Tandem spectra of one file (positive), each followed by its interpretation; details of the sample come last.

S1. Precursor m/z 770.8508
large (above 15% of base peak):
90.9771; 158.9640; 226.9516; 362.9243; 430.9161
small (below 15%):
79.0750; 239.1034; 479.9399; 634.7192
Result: Unassigned. Observed at 20.3 min.

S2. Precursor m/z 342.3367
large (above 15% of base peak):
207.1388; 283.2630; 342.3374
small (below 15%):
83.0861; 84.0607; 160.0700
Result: The ion is C21H44NO2+. Likely class: Organonitrogen compounds. Confidence 0.99. Observed at 20.4 min.
Peak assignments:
83.0861: C6H11+
283.2630: C18H35O2+
342.3374: C21H44NO2+ (precursor)

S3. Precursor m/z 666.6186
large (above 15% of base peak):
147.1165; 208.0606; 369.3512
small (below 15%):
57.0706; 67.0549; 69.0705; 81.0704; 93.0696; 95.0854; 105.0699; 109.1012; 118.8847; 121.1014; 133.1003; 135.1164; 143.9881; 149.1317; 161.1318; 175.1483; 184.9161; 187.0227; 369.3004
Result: Lipid: CE 18:2 (C45H76O2, [M+NH4]+). Observed at 20.2 min.
Peak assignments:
57.0706: C4H9+
81.0704: C6H9+
95.0854: C7H11+
109.1012: C8H13+
121.1014: C9H13+
135.1164: C10H15+
147.1165: C11H15+
369.3512: C27H45+

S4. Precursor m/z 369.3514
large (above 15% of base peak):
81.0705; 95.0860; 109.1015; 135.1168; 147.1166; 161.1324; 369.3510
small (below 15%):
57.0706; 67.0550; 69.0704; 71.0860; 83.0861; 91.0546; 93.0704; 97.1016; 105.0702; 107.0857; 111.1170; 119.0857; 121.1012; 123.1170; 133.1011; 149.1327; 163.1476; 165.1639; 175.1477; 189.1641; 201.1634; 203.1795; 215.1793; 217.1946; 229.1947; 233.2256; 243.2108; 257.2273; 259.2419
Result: The ion is C27H45+. Likely class: Steroids and steroid derivatives. Confidence 1.00. Observed at 20.3 min.
Peak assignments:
57.0706: C4H9+
67.0550: C5H7+
69.0704: C5H9+
71.0860: C5H11+
81.0705: C6H9+
83.0861: C6H11+
91.0546: C7H7+
93.0704: C7H9+
95.0860: C7H11+
97.1016: C7H13+
105.0702: C8H9+
107.0857: C8H11+
109.1015: C8H13+
111.1170: C8H15+
119.0857: C9H11+
121.1012: C9H13+
123.1170: C9H15+
133.1011: C10H13+
135.1168: C10H15+
147.1166: C11H15+
149.1327: C11H17+
161.1324: C12H17+
163.1476: C12H19+
165.1639: C12H21+
175.1477: C13H19+
189.1641: C14H21+
201.1634: C15H21+
203.1795: C15H23+
215.1793: C16H23+
243.2108: C18H27+
257.2273: C19H29+
259.2419: C19H31+
369.3510: C27H45+ (precursor)

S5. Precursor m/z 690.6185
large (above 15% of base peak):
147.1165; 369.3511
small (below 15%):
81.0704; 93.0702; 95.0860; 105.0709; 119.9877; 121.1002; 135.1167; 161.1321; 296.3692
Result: CE 20:4, C47H76O2, [M+NH4]+; cholesteryl ester by its class-specific fragments. Observed at 20.1 min.
Peak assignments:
81.0704: C6H9+
93.0702: C7H9+
95.0860: C7H11+
105.0709: C8H9+
135.1167: C10H15+
147.1165: C11H15+
161.1321: C12H17+
369.3511: C27H45+

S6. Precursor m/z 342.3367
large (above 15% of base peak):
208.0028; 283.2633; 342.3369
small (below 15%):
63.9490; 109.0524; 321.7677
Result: The ion is C21H44NO2+. Likely class: Organonitrogen compounds. Confidence 0.94. Observed at 20.6 min.
Peak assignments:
283.2633: C18H35O2+
342.3369: C21H44NO2+ (precursor)

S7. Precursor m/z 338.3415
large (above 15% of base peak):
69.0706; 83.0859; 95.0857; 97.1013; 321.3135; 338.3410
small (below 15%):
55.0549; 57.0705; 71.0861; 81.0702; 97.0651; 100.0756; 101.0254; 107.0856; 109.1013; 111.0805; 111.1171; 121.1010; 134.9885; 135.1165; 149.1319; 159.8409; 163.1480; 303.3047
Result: FA 22:1 amide, C22H43NO, [M+H]+ (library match). The chain is known only by its carbons and double bonds. Compound class: fatty acid amide. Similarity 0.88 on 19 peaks. Observed at 20.2 min.
Peak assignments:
55.0549: C4H7+
57.0705: C4H9+
69.0706: C5H9+
71.0861: C5H11+
81.0702: C6H9+
83.0859: C6H11+
95.0857: C7H11+
97.1013: C7H13+
100.0756: C5H10NO+
107.0856: C8H11+
109.1013: C8H13+
111.0805: C7H11O+
111.1171: C8H15+
121.1010: C9H13+
135.1165: C10H15+
163.1480: C12H19+
303.3047: C22H39+
338.3410: C22H44NO+ (precursor)

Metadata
Organism: Homo sapiens
Acquired on: Q-Exactive HF
Study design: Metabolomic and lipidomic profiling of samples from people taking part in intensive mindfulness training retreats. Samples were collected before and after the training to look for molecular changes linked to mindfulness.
Run details: treatment: after mindfulness training; time: after training
Project: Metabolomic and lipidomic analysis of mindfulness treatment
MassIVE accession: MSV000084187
